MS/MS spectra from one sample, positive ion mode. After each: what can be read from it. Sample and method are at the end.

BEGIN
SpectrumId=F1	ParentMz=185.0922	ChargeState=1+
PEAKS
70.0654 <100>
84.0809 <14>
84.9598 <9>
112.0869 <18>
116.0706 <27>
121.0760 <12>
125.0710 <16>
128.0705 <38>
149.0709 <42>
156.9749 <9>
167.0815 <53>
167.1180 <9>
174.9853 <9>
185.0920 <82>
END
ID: The ion is C8H13N2O3+. Confidence 0.99. Eluted at 0.3 min.
Peak formulas, by exact mass: 70.0654 C4H8N+ (C4H5NO3 lost); 84.0809 C5H10N+ (C3H3NO3 lost); 116.0706 C5H10NO2+ (C3H3NO lost); 121.0760 C7H9N2+ (CH2O2 + H2O lost); 125.0710 C6H9N2O+ (C2H4O2 lost); 128.0705 C6H10NO2+ (C2H3NO lost); 149.0709 C8H9N2O+ (2 H2O lost); 167.0815 C8H11N2O2+ (H2O lost); 185.0920 precursor

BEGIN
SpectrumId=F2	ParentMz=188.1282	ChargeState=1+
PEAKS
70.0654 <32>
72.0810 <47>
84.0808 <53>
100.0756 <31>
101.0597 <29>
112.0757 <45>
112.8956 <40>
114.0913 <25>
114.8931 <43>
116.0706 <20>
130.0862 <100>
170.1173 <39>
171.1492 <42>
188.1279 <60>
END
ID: Ion C9H18NO3+, likely [M+H]+ of C9H17NO3; structure open. Confidence 0.87. Eluted at 0.3 min.
Peak formulas, by exact mass: 70.0654 C4H8N+ (C5H10O3 lost); 72.0810 C4H10N+ (C5H8O3 lost); 84.0808 C5H10N+ (C4H8O3 lost); 100.0756 C5H10NO+ (C4H8O2 lost); 101.0597 C5H9O2+ (C4H9NO lost); 112.0757 C6H10NO+ (C3H8O2 lost); 114.0913 C6H12NO+ (C3H6O2 lost); 116.0706 C5H10NO2+ (C4H8O lost); 130.0862 C6H12NO2+ (C3H6O lost); 170.1173 C9H16NO2+ (H2O lost); 188.1279 precursor

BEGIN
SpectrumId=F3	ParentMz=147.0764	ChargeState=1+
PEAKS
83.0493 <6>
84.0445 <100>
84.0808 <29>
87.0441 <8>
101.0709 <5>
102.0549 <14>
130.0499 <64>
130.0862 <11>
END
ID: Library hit: Glutamine; C5H10N2O3; [M+H]+; N=C(O)CCC(N)C(=O)O. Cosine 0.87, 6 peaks. Eluted at 0.3 min.
Peak formulas, by exact mass: 84.0445 C4H6NO+ (CH5NO2 lost); 101.0709 C4H9N2O+ (CH2O2 lost); 102.0549 C4H8NO2+ (CH3NO lost); 130.0499 C5H8NO3+ (NH3 lost)

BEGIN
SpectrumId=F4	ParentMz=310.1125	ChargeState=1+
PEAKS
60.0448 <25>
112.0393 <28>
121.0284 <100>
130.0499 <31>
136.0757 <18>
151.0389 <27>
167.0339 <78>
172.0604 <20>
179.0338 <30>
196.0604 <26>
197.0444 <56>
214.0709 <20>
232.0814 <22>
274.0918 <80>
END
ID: N-acetylneuraminate, C11H19NO9, [M+H]+, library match (level 2). SMILES CC(O)=NC1C(O)CC(O)(C(=O)O)OC1C(O)C(O)CO Could also be Aceneuramic acid (CC(=O)NC(C(O)CC(=O)C(=O)O)C(O)C(O)C(O)CO). Eluted at 0.3 min.
Peak formulas, by exact mass: 60.0448 C2H6NO+; 112.0393 C5H6NO2+ (C6H14O7 lost); 121.0284 C7H5O2+ (C4H15NO7 lost); 130.0499 C5H8NO3+ (C6H12O6 lost); 151.0389 C8H7O3+ (C3H13NO6 lost); 167.0339 C8H7O4+ (C3H13NO5 lost); 172.0604 C7H10NO4+ (C4H10O5 lost); 179.0338 C9H7O4+ (C2H13NO5 lost); 196.0604 C9H10NO4+ (C2H10O5 lost); 197.0444 C9H9O5+ (C2H11NO4 lost); 214.0709 C9H12NO5+ (C2H8O4 lost); 232.0814 C9H14NO6+ (C2H6O3 lost); 274.0918 C11H16NO7+ (2 H2O lost)

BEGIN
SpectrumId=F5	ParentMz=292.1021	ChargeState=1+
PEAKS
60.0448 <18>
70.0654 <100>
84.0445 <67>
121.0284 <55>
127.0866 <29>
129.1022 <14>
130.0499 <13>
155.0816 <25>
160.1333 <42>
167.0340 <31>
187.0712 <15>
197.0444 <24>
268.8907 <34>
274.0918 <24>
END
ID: The ion is C11H18NO8+. This ion alone may not settle the call. Confidence 0.93. Eluted at 0.3 min.
Peak formulas, by exact mass: 60.0448 C2H6NO+; 70.0654 C4H8N+; 84.0445 C4H6NO+; 121.0284 C7H5O2+ (C4H13NO6 lost); 130.0499 C5H8NO3+ (C6H10O5 lost); 160.1333 C8H18NO2+ (C3O6 lost); 167.0340 C8H7O4+ (C3H11NO4 lost); 197.0444 C9H9O5+ (C2H9NO3 lost); 274.0918 C11H16NO7+ (H2O lost)

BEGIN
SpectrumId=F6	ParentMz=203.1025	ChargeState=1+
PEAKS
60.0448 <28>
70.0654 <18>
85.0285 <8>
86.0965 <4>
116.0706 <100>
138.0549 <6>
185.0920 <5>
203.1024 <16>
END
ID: The ion is C8H15N2O4+. Confidence 1.00. Eluted at 0.3 min.
Peak formulas, by exact mass: 60.0448 C2H6NO+ (C6H9NO3 lost); 70.0654 C4H8N+ (C4H7NO4 lost); 85.0285 C4H5O2+ (C4H10N2O2 lost); 86.0965 C5H12N+ (C3H3NO4 lost); 116.0706 C5H10NO2+ (C3H5NO2 lost); 138.0549 C7H8NO2+ (CH7NO2 lost); 185.0920 C8H13N2O3+ (H2O lost); 203.1024 precursor

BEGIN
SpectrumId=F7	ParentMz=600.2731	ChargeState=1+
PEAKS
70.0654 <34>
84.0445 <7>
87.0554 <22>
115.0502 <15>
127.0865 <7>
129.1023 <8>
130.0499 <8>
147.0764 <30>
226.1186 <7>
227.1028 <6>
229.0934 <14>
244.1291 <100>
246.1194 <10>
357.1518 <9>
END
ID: Ion C23H38N9O10+, likely [M+H]+ of C23H37N9O10; structure open. Likely class: Polypeptides. Confidence 0.91. Eluted at 0.4 min.
Peak formulas, by exact mass: 70.0654 C4H8N+; 84.0445 C4H6NO+; 87.0554 C3H7N2O+; 115.0502 C4H7N2O2+; 127.0865 C6H11N2O+; 129.1023 C6H13N2O+; 130.0499 C5H8NO3+; 147.0764 C5H11N2O3+; 226.1186 C10H16N3O3+; 244.1291 C10H18N3O4+; 246.1194 C8H16N5O4+

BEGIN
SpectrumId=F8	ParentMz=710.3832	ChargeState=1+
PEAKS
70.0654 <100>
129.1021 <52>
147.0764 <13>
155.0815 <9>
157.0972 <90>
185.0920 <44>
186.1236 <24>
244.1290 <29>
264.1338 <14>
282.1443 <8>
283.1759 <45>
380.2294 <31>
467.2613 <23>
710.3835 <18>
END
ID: Ion C31H52N9O10+, likely [M+H]+ of C31H51N9O10; structure open. Confidence 0.98. Eluted at 0.4 min.
Peak formulas, by exact mass: 70.0654 C4H8N+; 129.1021 C6H13N2O+; 147.0764 C5H11N2O3+; 155.0815 C7H11N2O2+; 157.0972 C7H13N2O2+; 185.0920 C8H13N2O3+; 186.1236 C8H16N3O2+; 244.1290 C10H18N3O4+; 264.1338 C13H18N3O3+; 282.1443 C13H20N3O4+; 710.3835 precursor
Structure candidates for C31H51N9O10 [M+H]+, most likely first: 13% NCCCCC(NC(=O)CNC(=O)C1CCCN1C(=O)C1CCCN1C(=O)C(N)CO)C(=O)N1CCCC1C(=O)NC(CCC(N)=O)C(=O)O (in silico); 87% other

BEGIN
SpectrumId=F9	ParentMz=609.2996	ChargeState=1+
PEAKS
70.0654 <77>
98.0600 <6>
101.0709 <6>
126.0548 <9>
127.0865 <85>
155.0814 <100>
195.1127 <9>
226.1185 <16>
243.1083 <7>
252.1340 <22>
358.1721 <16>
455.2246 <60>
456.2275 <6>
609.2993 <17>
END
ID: Ion C26H41N8O9+, likely [M+H]+ of C26H40N8O9; structure open. Confidence 0.99. Eluted at 0.4 min.
Peak formulas, by exact mass: 70.0654 C4H8N+; 98.0600 C5H8NO+; 101.0709 C4H9N2O+; 126.0548 C6H8NO2+; 127.0865 C6H11N2O+; 155.0814 C7H11N2O2+; 195.1127 C10H15N2O2+; 226.1185 C10H16N3O3+; 252.1340 C12H18N3O3+; 358.1721 C14H24N5O6+; 455.2246 C19H31N6O7+ (C7H10N2O2 lost); 609.2993 precursor
Structure candidates for C26H40N8O9 [M+H]+, most likely first: 20% NCC(=O)N1CCCC1C(=O)N1CCCC1C(=O)N1CCCC1C(=O)NC(CCC(N)=O)C(=O)NCC(=O)NCC(=O)O (in silico); 80% other

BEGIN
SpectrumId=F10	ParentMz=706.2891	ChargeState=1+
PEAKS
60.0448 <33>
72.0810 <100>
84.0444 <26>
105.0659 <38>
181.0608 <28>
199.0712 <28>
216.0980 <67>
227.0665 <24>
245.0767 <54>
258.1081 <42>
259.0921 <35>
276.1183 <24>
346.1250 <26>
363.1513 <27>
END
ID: Ion C27H44N7O15+, likely [M+H]+ of C27H43N7O15; structure open. Confidence 0.98. Eluted at 0.4 min.
Peak formulas, by exact mass: 60.0448 C2H6NO+; 72.0810 C4H10N+; 84.0444 C4H6NO+; 105.0659 C3H9N2O2+; 181.0608 C8H9N2O3+; 199.0712 C8H11N2O4+; 245.0767 C9H13N2O6+; 258.1081 C10H16N3O5+; 259.0921 C10H15N2O6+; 276.1183 C10H18N3O6+

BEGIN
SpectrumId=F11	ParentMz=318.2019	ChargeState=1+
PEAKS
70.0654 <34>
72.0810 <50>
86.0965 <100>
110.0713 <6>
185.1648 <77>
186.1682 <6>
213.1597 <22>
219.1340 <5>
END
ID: Ion C14H28N3O5+, likely [M+H]+ of C14H27N3O5; structure open. Confidence 0.98. Eluted at 0.5 min.
Peak formulas, by exact mass: 70.0654 C4H8N+; 72.0810 C4H10N+; 86.0965 C5H12N+; 110.0713 C5H8N3+; 185.1648 C10H21N2O+ (C4H7NO4 lost); 213.1597 C11H21N2O2+ (C3H7NO3 lost); 219.1340 C9H19N2O4+ (C5H9NO lost)
Structure candidates for C14H27N3O5 [M+H]+, most likely first: 13% Val-Ile-Ser, CCC(C)C(NC(=O)C(N)C(C)C)C(=O)NC(CO)C(=O)O; 6% Val-Leu-Ser, CC(C)CC(NC(=O)C(N)C(C)C)C(=O)NC(CO)C(=O)O; 6% Ile-Val-Ser, CCC(C)C(N)C(=O)NC(C(=O)NC(CO)C(=O)O)C(C)C; 3% Leu-Val-Ser, CC(C)CC(N)C(=O)NC(C(=O)NC(CO)C(=O)O)C(C)C; 72% other

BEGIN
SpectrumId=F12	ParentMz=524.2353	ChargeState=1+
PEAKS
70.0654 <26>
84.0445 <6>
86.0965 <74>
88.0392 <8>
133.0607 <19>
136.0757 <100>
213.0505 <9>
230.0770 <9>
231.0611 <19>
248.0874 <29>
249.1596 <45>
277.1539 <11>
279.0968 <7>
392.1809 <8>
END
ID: Ion C23H34N5O9+, likely [M+H]+ of C23H33N5O9; structure open. Confidence 0.97. Eluted at 0.6 min.
Peak formulas, by exact mass: 70.0654 C4H8N+; 84.0445 C4H6NO+; 86.0965 C5H12N+; 88.0392 C3H6NO2+; 133.0607 C4H9N2O3+; 136.0757 C8H10NO+; 213.0505 C8H9N2O5+; 230.0770 C8H12N3O5+; 231.0611 C8H11N2O6+; 248.0874 C8H14N3O6+; 249.1596 C14H21N2O2+; 277.1539 C15H21N2O3+; 279.0968 C13H15N2O5+; 392.1809 C19H26N3O6+ (C4H8N2O3 lost)

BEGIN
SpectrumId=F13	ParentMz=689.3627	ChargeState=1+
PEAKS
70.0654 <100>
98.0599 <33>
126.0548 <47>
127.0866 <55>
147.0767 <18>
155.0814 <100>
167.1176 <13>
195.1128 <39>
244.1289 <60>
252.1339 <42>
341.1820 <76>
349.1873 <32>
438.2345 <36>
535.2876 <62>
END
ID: Ion C32H49N8O9+, likely [M+H]+ of C32H48N8O9; structure open. Likely class: Polypeptides. Confidence 0.99. Eluted at 0.7 min.
Peak formulas, by exact mass: 70.0654 C4H8N+; 98.0599 C5H8NO+; 126.0548 C6H8NO2+; 127.0866 C6H11N2O+; 147.0767 C5H11N2O3+; 155.0814 C7H11N2O2+; 167.1176 C9H15N2O+; 195.1128 C10H15N2O2+; 244.1289 C10H18N3O4+; 252.1339 C12H18N3O3+; 438.2345 C20H32N5O6+
Structure candidates for C32H48N8O9 [M+H]+, most likely first: 22% NCC(=O)N1CCCC1C(=O)N1CCCC1C(=O)N1CCCC1C(=O)N1CCCC1C(=O)N1CCCC1C(=O)NC(CCC(N)=O)C(=O)O (in silico); 78% other

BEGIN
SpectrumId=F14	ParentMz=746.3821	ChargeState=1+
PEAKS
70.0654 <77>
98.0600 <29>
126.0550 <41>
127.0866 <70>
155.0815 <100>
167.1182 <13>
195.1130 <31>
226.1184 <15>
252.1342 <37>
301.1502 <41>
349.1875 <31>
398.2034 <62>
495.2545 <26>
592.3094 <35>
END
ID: Ion C34H52N9O10+, likely [M+H]+ of C34H51N9O10; structure open. Confidence 0.95. Eluted at 0.7 min.
Peak formulas, by exact mass: 70.0654 C4H8N+; 98.0600 C5H8NO+; 126.0550 C6H8NO2+; 127.0866 C6H11N2O+; 155.0815 C7H11N2O2+; 167.1182 C9H15N2O+; 195.1130 C10H15N2O2+; 226.1184 C10H16N3O3+; 252.1342 C12H18N3O3+

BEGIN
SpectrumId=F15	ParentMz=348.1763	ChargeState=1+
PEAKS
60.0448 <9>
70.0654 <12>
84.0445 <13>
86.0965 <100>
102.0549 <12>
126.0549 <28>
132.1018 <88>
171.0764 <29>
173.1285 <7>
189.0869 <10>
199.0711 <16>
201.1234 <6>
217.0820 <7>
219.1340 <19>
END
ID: Ion C14H26N3O7+, likely [M+H]+ of C14H25N3O7; structure open. Confidence 0.92. Eluted at 0.8 min.
Peak formulas, by exact mass: 60.0448 C2H6NO+; 70.0654 C4H8N+; 84.0445 C4H6NO+; 86.0965 C5H12N+; 102.0549 C4H8NO2+; 126.0549 C6H8NO2+; 132.1018 C6H14NO2+; 171.0764 C7H11N2O3+ (C7H15NO4 lost); 173.1285 C8H17N2O2+ (C6H9NO5 lost); 189.0869 C7H13N2O4+ (C7H13NO3 lost); 199.0711 C8H11N2O4+ (C6H15NO3 lost); 201.1234 C9H17N2O3+ (C5H9NO4 lost); 217.0820 C8H13N2O5+ (C6H13NO2 lost); 219.1340 C9H19N2O4+ (C5H7NO3 lost)

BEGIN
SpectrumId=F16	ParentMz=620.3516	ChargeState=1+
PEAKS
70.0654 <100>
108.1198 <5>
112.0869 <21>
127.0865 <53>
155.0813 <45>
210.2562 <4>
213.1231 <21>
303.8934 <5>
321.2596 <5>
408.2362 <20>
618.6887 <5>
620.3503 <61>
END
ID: Ion C28H46N9O7+, likely [M+H]+ of C28H45N9O7; structure open. Likely class: Polypeptides. Confidence 1.00. Eluted at 1.0 min.
Peak formulas, by exact mass: 70.0654 C4H8N+; 112.0869 C5H10N3+; 127.0865 C6H11N2O+; 155.0813 C7H11N2O2+; 213.1231 C10H17N2O3+; 620.3503 precursor
Structure candidates for C28H45N9O7 [M+H]+, most likely first: 36% NCC(=O)N1CCCC1C(=O)NC(CCCN=C(N)N)C(=O)N1CCCC1C(=O)N1CCCC1C(=O)N1CCCC1C(=O)O; 64% other

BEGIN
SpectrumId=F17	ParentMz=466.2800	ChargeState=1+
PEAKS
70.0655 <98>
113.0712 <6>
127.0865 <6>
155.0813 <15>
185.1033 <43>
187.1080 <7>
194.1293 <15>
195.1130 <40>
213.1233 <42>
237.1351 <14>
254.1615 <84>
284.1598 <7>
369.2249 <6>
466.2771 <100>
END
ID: Ion C21H36N7O5+, likely [M+H]+ of C21H35N7O5; structure open. Confidence 0.96. Eluted at 1.1 min.
Peak formulas, by exact mass: 70.0655 C4H8N+; 113.0712 C5H9N2O+; 127.0865 C6H11N2O+; 155.0813 C7H11N2O2+; 185.1033 C7H13N4O2+; 194.1293 C10H16N3O+; 195.1130 C10H15N2O2+; 213.1233 C10H17N2O3+; 237.1351 C11H17N4O2+; 254.1615 C11H20N5O2+; 284.1598 C13H22N3O4+ (C8H14N4O lost); 369.2249 C16H29N6O4+ (C5H7NO lost); 466.2771 precursor
Structure candidates for C21H35N7O5 [M+H]+, most likely first: 19% N=C(N)NCCCC(NC(=O)C1CCCN1)C(=O)N1CCCC1C(=O)N1CCCC1C(=O)O (in silico); 3% N=C(N)NCCCC(N)C(=O)N1CCCC1C(=O)N1CCCC1C(=O)N1CCCC1C(=O)O (in silico); 78% other

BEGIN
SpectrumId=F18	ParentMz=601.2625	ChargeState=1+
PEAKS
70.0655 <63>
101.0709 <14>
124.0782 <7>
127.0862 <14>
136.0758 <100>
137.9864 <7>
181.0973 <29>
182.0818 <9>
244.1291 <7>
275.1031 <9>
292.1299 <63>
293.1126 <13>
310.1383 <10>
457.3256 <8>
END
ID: Ion C28H37N6O9+, likely [M+H]+ of C28H36N6O9; structure open. Confidence 0.96. Eluted at 1.2 min.
Peak formulas, by exact mass: 70.0655 C4H8N+; 101.0709 C4H9N2O+; 127.0862 C6H11N2O+; 136.0758 C8H10NO+; 181.0973 C9H13N2O2+; 182.0818 C9H12NO3+; 244.1291 C10H18N3O4+; 292.1299 C14H18N3O4+; 293.1126 C14H17N2O5+
Structure candidates for C28H36N6O9 [M+H]+, most likely first: 22% NC(=O)CCC(NC(=O)C(N)Cc1ccc(O)cc1)C(=O)NC(CCC(N)=O)C(=O)NC(Cc1ccc(O)cc1)C(=O)O (in silico); 78% other

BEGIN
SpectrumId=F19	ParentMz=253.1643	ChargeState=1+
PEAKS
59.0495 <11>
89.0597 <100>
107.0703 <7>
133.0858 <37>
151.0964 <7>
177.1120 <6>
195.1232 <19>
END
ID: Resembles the [M+H]+ spectrum of Tetraethyleneglycol monobutyl ether (CCCCOCCOCCOCCOCCO, m/z 251.1853); the precursor differs by +O -CH2. (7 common, 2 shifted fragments) That gives C11H24O6 ([M+H]+). The formula is firmer than the structure. Eluted at 1.4 min.
Peak formulas, by exact mass: 59.0495 C3H7O+ (C8H18O5 lost); 89.0597 C4H9O2+ (C7H16O4 lost); 107.0703 C4H11O3+ (C7H14O3 lost); 133.0858 C6H13O3+ (C5H12O3 lost); 151.0964 C6H15O4+ (C5H10O2 lost); 177.1120 C8H17O4+ (C3H8O2 lost); 195.1232 C8H19O5+ (C3H6O lost)

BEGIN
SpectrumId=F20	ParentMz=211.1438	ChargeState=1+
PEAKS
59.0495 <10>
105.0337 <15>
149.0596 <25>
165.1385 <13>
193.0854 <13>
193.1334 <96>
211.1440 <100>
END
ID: Ion C11H19N2O2+, likely [M+H]+ of C11H18N2O2; structure open. Confidence 0.96. Eluted at 1.9 min.
Peak formulas, by exact mass: 59.0495 C3H7O+ (C8H12N2O lost); 105.0337 C7H5O+ (C4H14N2O lost); 165.1385 C10H17N2+ (CH2O2 lost); 193.1334 C11H17N2O+ (H2O lost); 211.1440 precursor
Structure candidates for C11H18N2O2 [M+H]+, most likely first: 38% 8-(1H-imidazol-5-yl)octanoic acid, O=C(O)CCCCCCCc1cnc[nH]1; 62% other

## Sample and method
Source: Homo sapiens
Mass spectrometer: Q Exactive
Material: saliva
Extract: 80% methanol
Time: 10:00 h
Data set: SEED - Saliva Dataset
